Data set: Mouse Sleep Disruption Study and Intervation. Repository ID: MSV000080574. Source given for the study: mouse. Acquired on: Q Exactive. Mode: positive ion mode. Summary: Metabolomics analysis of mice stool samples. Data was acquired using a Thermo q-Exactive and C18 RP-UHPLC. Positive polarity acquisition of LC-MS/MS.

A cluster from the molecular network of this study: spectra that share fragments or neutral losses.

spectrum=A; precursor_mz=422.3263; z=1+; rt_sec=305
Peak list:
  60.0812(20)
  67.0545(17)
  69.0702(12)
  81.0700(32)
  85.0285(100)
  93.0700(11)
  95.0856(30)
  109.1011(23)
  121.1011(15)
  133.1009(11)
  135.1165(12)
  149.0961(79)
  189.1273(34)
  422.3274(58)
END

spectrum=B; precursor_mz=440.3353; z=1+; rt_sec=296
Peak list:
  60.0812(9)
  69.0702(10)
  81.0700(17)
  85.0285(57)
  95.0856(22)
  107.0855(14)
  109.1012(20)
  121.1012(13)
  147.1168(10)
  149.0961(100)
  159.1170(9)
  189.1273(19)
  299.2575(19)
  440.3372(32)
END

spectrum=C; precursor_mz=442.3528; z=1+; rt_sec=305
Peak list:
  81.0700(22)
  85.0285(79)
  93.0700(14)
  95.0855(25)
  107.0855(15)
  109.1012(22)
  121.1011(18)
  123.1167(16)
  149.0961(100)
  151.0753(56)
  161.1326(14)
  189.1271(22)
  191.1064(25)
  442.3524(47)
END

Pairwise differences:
B to C: +2.0175, +H2
A to B: +18.0090, +H2O

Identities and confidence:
B: acylcarnitine; CAR 18:2;O; C25H45NO5; [M+H]+.
C: Level 3: CAR 18:1;O | C25H47NO5 | [M+H]+.
A: Composition C25H44NO4+; not identified further. Likely class: Fatty Acyls.
